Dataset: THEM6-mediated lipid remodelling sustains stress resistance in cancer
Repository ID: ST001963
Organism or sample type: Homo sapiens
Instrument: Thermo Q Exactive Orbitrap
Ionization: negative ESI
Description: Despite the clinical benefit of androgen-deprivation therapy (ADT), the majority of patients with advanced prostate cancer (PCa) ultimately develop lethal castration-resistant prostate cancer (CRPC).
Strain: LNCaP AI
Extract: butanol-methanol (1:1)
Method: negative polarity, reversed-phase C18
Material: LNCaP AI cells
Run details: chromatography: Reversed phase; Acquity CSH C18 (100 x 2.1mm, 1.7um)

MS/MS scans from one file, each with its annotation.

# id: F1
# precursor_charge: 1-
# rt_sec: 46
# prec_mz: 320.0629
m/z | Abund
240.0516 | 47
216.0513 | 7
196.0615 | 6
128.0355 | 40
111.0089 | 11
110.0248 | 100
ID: C11H14NO10-; most likely C11H15NO10 as [M-H]-. No structure assigned. Class: Carboxylic acids and derivatives.
Peaks:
240.0516 = C10H10NO6-
216.0513 = C8H10NO6-
196.0615 = C9H10NO4-
128.0355 = C5H6NO3-
111.0089 = C5H3O3-
110.0248 = C5H4NO2-
Chance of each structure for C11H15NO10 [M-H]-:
O=C(O)CCC(NC(=O)CC(O)(CC(=O)O)C(=O)O)C(=O)O 0.47
O=C(O)CCC(NC(=O)C(O)(CC(=O)O)CC(=O)O)C(=O)O 0.30
not listed 0.23

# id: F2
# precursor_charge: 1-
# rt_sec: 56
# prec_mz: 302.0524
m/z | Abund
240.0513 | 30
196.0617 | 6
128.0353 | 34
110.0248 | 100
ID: C11H12NO9-; most likely C11H13NO9 as [M-H]-. No structure assigned. Class: Carboxylic acids and derivatives.
Peaks:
240.0513 = C10H10NO6-
196.0617 = C9H10NO4-
128.0353 = C5H6NO3-
110.0248 = C5H4NO2-
Chance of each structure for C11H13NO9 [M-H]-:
O=C(O)CCC(C(=O)O)N1C(=O)CC(O)(CC(=O)O)C1=O 0.12
O=C(O)C=C(CC(=O)NC(CCC(=O)O)C(=O)O)C(=O)O (in silico) 0.11
not listed 0.77

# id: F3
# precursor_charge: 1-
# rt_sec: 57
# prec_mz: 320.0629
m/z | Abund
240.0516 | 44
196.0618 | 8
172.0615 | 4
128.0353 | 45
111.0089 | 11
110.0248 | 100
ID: C11H14NO10-; most likely C11H15NO10 as [M-H]-. No structure assigned. Class: Carboxylic acids and derivatives.
Peaks:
240.0516 = C10H10NO6-
196.0618 = C9H10NO4-
172.0615 = C7H10NO4-
128.0353 = C5H6NO3-
111.0089 = C5H3O3-
110.0248 = C5H4NO2-
Chance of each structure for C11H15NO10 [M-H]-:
O=C(O)CCC(NC(=O)CC(O)(CC(=O)O)C(=O)O)C(=O)O 0.47
O=C(O)CCC(NC(=O)C(O)(CC(=O)O)CC(=O)O)C(=O)O 0.30
not listed 0.23

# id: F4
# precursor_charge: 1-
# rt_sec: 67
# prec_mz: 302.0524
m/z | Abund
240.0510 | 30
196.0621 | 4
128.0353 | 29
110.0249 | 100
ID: C11H12NO9-; most likely C11H13NO9 as [M-H]-. No structure assigned. Class: Carboxylic acids and derivatives.
Peaks:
240.0510 = C10H10NO6-
196.0621 = C9H10NO4-
128.0353 = C5H6NO3-
110.0249 = C5H4NO2-
Chance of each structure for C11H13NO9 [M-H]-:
O=C(O)CCC(C(=O)O)N1C(=O)CC(O)(CC(=O)O)C1=O 0.12
O=C(O)C=C(CC(=O)NC(CCC(=O)O)C(=O)O)C(=O)O (in silico) 0.11
not listed 0.77

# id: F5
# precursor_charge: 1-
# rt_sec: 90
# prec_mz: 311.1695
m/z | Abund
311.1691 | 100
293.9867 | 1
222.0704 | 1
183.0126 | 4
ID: C17H27O3S-; most likely C17H28O3S as [M-H]-. No structure assigned. Class: Benzene and substituted derivatives.
Peaks:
311.1691 = C17H27O3S- precursor
183.0126 = C8H7O3S-
Chance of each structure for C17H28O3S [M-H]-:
4-undecan-3-ylbenzenesulfonic acid, CCCCCCCCC(CC)c1ccc(S(=O)(=O)O)cc1 0.11
C11-LAS, CCCCCCC(CCCC)c1ccc(S(=O)(=O)O)cc1 0.07
4-undecan-6-ylbenzenesulfonic acid, CCCCCC(CCCCC)c1ccc(S(=O)(=O)O)cc1 0.04
4-undecan-4-ylbenzenesulfonic acid, CCCCCCCC(CCC)c1ccc(S(=O)(=O)O)cc1 (in silico) 0.03
not listed 0.75

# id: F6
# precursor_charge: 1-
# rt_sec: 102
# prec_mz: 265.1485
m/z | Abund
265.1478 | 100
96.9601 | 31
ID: C12H25O4S-; most likely C12H26O4S as [M-H]-. No structure assigned. Class: Organic sulfuric acids and derivatives.
Peaks:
265.1478 = C12H25O4S- precursor
96.9601 = HO4S-
Chance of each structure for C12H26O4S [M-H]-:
Dodecyl sulfate, CCCCCCCCCCCCOS(=O)(=O)O 0.30
dodecan-5-yl hydrogen sulfate, CCCCCCCC(CCCC)OS(=O)(=O)O 0.04
dodecan-4-yl hydrogen sulfate, CCCCCCCCC(CCC)OS(=O)(=O)O 0.03
dodecan-6-yl hydrogen sulfate, CCCCCCC(CCCCC)OS(=O)(=O)O 0.03
not listed 0.60

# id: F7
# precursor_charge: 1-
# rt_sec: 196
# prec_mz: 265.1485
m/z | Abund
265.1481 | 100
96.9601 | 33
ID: C12H25O4S-; most likely C12H26O4S as [M-H]-. No structure assigned. Class: Organic sulfuric acids and derivatives.
Peaks:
265.1481 = C12H25O4S- precursor
96.9601 = HO4S-
Chance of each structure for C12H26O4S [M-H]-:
Dodecyl sulfate, CCCCCCCCCCCCOS(=O)(=O)O 0.30
dodecan-5-yl hydrogen sulfate, CCCCCCCC(CCCC)OS(=O)(=O)O 0.04
dodecan-4-yl hydrogen sulfate, CCCCCCCCC(CCC)OS(=O)(=O)O 0.03
not listed 0.63

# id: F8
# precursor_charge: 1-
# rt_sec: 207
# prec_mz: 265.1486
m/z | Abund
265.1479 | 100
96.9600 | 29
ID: C12H25O4S-; most likely C12H26O4S as [M-H]-. No structure assigned. Class: Organic sulfuric acids and derivatives.
Peaks:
265.1479 = C12H25O4S- precursor
96.9600 = HO4S-
Chance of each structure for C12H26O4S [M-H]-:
Dodecyl sulfate, CCCCCCCCCCCCOS(=O)(=O)O 0.30
dodecan-5-yl hydrogen sulfate, CCCCCCCC(CCCC)OS(=O)(=O)O 0.04
dodecan-4-yl hydrogen sulfate, CCCCCCCCC(CCC)OS(=O)(=O)O 0.04
dodecan-6-yl hydrogen sulfate, CCCCCCC(CCCCC)OS(=O)(=O)O 0.03
not listed 0.59

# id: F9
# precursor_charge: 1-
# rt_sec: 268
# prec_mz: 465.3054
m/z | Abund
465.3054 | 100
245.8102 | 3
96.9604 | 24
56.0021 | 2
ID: C27H45O4S-; most likely C27H46O4S as [M-H]-. No structure assigned. Class: Steroids and steroid derivatives.
Peaks:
465.3054 = C27H45O4S- precursor
96.9604 = HO4S-
Chance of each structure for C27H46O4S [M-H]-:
cholesterol sulfate, CC(C)CCCC(C)C1CCC2C3CC=C4CC(OS(=O)(=O)O)CCC4(C)C3CCC12C 0.38
CC(CCC(C)(C)C)C1CCC2C3CC=C4CC(OS(=O)(=O)O)CCC4(C)C3CCC12C 0.08
CC(C)CCCC(C)C1CC2C3CC=C4CC(OS(=O)(=O)O)CCC4(C)C3CCC2(C)C1 0.08
CC(C)CCCC(C)C1CCC2C3CC=C4CCCC(OS(=O)(=O)O)C4(C)C3CCC12C 0.05
CCCCCCCCC1CCC2C3CC=C4CC(OS(=O)(=O)O)CCC4(C)C3CCC12C 0.03
not listed 0.38

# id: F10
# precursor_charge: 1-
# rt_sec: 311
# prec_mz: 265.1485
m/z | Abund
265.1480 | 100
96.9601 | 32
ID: C12H25O4S-; most likely C12H26O4S as [M-H]-. No structure assigned. Class: Organic sulfuric acids and derivatives.
Peaks:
265.1480 = C12H25O4S- precursor
96.9601 = HO4S-
Chance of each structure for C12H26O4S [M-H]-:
Dodecyl sulfate, CCCCCCCCCCCCOS(=O)(=O)O 0.30
dodecan-5-yl hydrogen sulfate, CCCCCCCC(CCCC)OS(=O)(=O)O 0.04
dodecan-4-yl hydrogen sulfate, CCCCCCCCC(CCC)OS(=O)(=O)O 0.03
not listed 0.63

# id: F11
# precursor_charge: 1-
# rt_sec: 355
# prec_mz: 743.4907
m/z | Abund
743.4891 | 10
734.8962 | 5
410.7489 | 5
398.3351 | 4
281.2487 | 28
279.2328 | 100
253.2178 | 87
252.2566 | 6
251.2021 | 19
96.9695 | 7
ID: C40H72O10P-; most likely C40H73O10P as [M-H]-. No structure assigned. Class: Glycerophospholipids.
Peaks:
743.4891 = C40H72O10P- precursor
281.2487 = C18H33O2-
279.2328 = C18H31O2-
253.2178 = C16H29O2-
251.2021 = C16H27O2-
96.9695 = H2O4P-

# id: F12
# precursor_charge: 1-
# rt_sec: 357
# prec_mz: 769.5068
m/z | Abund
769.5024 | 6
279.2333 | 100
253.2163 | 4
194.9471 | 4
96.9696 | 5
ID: C42H74O10P-; most likely C42H75O10P as [M-H]-. No structure assigned. Class: Glycerophospholipids.
Peaks:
769.5024 = C42H74O10P- precursor
279.2333 = C18H31O2-
96.9696 = H2O4P-

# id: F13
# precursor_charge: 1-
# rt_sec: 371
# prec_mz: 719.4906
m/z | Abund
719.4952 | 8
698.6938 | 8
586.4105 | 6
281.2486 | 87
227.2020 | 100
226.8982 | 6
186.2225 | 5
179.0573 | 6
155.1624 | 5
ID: C38H72O10P-; most likely C38H73O10P as [M-H]-. No structure assigned. Class: Glycerophospholipids.
Peaks:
719.4952 = C38H72O10P- precursor
281.2486 = C18H33O2-
227.2020 = C14H27O2-

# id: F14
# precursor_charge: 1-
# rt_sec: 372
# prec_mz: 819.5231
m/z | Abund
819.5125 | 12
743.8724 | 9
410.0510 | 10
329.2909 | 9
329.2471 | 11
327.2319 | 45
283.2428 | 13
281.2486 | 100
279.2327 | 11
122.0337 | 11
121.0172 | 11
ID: C46H76O10P-; most likely C46H77O10P as [M-H]-. No structure assigned. Class: Glycerophospholipids.
Peaks:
819.5125 = C46H76O10P- precursor
327.2319 = C15H36O5P-
283.2428 = C21H31-
281.2486 = C18H33O2-
279.2327 = C18H31O2-

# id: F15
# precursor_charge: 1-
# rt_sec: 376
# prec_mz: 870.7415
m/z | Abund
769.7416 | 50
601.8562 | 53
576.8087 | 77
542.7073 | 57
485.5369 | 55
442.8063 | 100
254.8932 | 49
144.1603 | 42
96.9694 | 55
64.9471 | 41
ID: No annotation.

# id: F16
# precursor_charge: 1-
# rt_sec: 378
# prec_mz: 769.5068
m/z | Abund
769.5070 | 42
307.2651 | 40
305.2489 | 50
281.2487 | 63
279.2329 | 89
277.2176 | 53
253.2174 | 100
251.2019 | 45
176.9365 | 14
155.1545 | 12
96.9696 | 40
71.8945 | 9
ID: C42H74O10P-; most likely C42H75O10P as [M-H]-. No structure assigned. Class: Glycerophospholipids.
Peaks:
769.5070 = C42H74O10P- precursor
307.2651 = C20H35O2-
305.2489 = C20H33O2-
281.2487 = C18H33O2-
279.2329 = C18H31O2-
277.2176 = C18H29O2-
253.2174 = C16H29O2-
251.2019 = C16H27O2-
96.9696 = H2O4P-

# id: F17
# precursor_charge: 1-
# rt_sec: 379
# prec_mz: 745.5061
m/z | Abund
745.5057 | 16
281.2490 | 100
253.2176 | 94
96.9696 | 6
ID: C40H74O10P-; most likely C40H75O10P as [M-H]-. No structure assigned. Class: Glycerophospholipids.
Peaks:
745.5057 = C40H74O10P- precursor
281.2490 = C18H33O2-
253.2176 = C16H29O2-
96.9696 = H2O4P-

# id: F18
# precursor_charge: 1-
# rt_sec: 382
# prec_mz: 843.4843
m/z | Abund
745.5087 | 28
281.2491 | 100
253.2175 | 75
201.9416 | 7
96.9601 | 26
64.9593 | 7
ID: Not annotated.
